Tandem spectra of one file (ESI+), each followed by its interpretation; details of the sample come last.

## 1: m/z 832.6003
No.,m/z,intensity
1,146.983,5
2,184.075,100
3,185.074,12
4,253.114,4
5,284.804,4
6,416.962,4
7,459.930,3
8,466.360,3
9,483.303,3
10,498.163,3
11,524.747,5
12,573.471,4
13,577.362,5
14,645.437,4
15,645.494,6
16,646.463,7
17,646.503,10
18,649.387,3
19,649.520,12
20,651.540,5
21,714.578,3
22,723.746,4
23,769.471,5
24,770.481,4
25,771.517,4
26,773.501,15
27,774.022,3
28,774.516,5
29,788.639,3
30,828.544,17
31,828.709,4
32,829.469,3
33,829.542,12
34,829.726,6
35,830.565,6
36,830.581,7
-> Composition C47H88KNO6P+; not identified further. This ion alone may not settle the call. Confidence 0.93. Retention 5.3 min.
Peaks: 646.463: C33H70KNO6P+ (loss of C14H18); 774.516: C43H78KNO6P+ (loss of C4H10)

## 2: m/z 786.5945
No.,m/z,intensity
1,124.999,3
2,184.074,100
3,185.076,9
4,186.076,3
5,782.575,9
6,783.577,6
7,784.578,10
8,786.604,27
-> Composition C44H85NO8P+; not identified further. Likely class: Glycerophospholipids. Confidence 1.00. Retention 5.1 min.

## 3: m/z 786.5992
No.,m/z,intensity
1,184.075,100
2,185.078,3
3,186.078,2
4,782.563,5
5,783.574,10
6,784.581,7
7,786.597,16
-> Lipid: PC 36:2 (C44H84NO8P, [M+H]+). Retention 5.0 min.

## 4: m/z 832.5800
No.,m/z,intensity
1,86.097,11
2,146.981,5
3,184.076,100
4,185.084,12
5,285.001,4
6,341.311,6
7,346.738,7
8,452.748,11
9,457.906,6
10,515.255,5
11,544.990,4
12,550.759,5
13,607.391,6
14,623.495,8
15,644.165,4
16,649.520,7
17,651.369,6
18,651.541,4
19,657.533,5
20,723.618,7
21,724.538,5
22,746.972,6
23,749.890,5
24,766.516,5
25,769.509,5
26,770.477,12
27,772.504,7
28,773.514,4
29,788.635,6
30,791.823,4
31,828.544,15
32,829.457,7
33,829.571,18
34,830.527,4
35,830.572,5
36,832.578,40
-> Composition C46H84NNaO8P+; not identified further. This ion alone may not settle the call. Confidence 0.98. Retention 5.0 min.
Peaks: 86.097: C5H12N+; 146.981: C2H5NaO4P+; 184.076: C12H10NO+

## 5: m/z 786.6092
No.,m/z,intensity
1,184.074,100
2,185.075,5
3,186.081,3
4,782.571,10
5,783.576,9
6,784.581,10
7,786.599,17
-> Composition C44H85NO8P+; not identified further. Likely class: Glycerophospholipids. Confidence 1.00. Retention 5.1 min.

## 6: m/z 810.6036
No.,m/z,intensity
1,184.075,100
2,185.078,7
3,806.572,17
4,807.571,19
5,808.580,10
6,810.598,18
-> [M+H]+ of PC 38:4, C46H84NO8P (rule-based lipid annotation). Retention 5.1 min.

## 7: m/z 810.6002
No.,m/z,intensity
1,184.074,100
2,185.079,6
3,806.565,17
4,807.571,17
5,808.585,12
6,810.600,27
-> PC 38:4, C46H84NO8P, [M+H]+; phosphatidylcholine by its class-specific fragments. Retention 5.1 min.

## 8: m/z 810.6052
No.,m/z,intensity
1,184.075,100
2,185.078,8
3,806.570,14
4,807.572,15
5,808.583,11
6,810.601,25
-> PC 38:4, C46H84NO8P, [M+H]+; phosphatidylcholine by its class-specific fragments. Retention 5.1 min.

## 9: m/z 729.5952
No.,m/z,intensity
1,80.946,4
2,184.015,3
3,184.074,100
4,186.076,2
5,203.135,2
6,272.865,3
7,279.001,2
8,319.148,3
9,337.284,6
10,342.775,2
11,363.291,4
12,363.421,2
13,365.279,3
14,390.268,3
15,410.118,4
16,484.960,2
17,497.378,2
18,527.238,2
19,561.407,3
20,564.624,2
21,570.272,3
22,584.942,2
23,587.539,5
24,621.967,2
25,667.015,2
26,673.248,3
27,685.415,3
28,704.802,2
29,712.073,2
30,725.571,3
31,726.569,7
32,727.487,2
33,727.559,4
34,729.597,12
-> Level 3: SM 36:2;O2 | C41H81N2O6P | [M+H]+. Retention 5.3 min.

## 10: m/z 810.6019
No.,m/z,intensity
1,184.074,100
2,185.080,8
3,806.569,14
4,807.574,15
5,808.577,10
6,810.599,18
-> PC 38:4, C46H84NO8P, [M+H]+; phosphatidylcholine by its class-specific fragments. Retention 5.1 min.

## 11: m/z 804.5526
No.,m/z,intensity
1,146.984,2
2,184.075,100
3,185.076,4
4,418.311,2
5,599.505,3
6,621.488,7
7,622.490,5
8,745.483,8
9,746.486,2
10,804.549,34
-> Lipid PC 38:7 (C46H78NO8P, [M+H]+); chains and positions are not fixed. Confidence 0.94. Retention 5.4 min.
Peaks: 745.483: C43H70O8P+ (loss of C3H9N); 804.549: C46H79NO8P+ precursor

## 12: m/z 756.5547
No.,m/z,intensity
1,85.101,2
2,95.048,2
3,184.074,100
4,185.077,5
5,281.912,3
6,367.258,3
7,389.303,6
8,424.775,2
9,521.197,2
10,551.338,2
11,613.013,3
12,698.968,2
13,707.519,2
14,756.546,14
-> Lipid: PC 34:3 (C42H78NO8P, [M+H]+). Retention 5.0 min.
Peaks: 389.303: C25H41O3+; 756.546: C42H79NO8P+ precursor

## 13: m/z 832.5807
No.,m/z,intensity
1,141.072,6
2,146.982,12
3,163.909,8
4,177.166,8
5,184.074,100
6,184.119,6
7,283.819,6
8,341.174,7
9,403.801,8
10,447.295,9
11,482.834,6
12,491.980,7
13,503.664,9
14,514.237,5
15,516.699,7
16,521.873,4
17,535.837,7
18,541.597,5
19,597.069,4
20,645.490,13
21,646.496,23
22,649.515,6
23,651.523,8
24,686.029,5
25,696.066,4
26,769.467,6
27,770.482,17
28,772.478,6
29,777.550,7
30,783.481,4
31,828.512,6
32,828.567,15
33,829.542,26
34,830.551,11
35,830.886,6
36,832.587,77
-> Composition C46H84NNaO8P+; not identified further. Likely class: Glycerophospholipids. This ion alone may not settle the call. Confidence 0.98. Retention 5.0 min.
Peaks: 141.072: C11H9+; 146.982: C2H5NaO4P+; 832.587: C46H84NNaO8P+ precursor

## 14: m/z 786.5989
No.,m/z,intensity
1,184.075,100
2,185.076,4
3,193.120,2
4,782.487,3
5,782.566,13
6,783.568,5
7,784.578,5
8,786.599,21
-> phosphatidylcholine; PC 36:2; C44H84NO8P; [M+H]+. Retention 5.0 min.

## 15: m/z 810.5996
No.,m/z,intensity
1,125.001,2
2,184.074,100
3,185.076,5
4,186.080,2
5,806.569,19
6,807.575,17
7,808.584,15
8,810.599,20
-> Lipid: PC 38:4 (C46H84NO8P, [M+H]+). Retention 5.0 min.

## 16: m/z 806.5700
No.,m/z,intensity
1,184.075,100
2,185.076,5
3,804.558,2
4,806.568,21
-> Lipid: PC 38:6 (C46H80NO8P, [M+H]+). Retention 5.2 min.

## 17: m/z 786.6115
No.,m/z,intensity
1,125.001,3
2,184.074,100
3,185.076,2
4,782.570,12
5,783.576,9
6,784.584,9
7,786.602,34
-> Composition C44H85NO8P+; not identified further. Likely class: Glycerophospholipids. Confidence 1.00. Retention 5.0 min.

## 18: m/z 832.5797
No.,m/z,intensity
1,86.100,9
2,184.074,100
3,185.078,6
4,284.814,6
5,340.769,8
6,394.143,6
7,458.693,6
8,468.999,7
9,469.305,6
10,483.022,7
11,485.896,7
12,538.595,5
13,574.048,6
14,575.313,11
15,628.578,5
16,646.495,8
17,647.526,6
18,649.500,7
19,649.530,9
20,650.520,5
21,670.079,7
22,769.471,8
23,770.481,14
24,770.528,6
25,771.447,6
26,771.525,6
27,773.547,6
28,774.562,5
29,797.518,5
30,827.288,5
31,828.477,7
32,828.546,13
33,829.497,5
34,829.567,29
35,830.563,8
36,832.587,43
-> Composition C46H84NNaO8P+; not identified further. Likely class: Glycerophospholipids. This ion alone may not settle the call. Confidence 0.98. Retention 5.0 min.
Peaks: 538.595: C36H76NO+; 575.313: C30H49NaO7P+; 771.525: C44H77NaO7P+ (loss of C2H7NO); 832.587: C46H84NNaO8P+ precursor

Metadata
Species: Homo sapiens
Acquired on: maXis
Preparation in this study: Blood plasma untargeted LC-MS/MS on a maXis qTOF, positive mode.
Clinical group: after antibiotics
Time: 005 min after dosing
Treatment: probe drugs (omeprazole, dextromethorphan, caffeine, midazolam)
Material: blood plasma
Method: LC-MS/MS positive mode maXis
Study: INN - Drug Metabolism Blood
MassIVE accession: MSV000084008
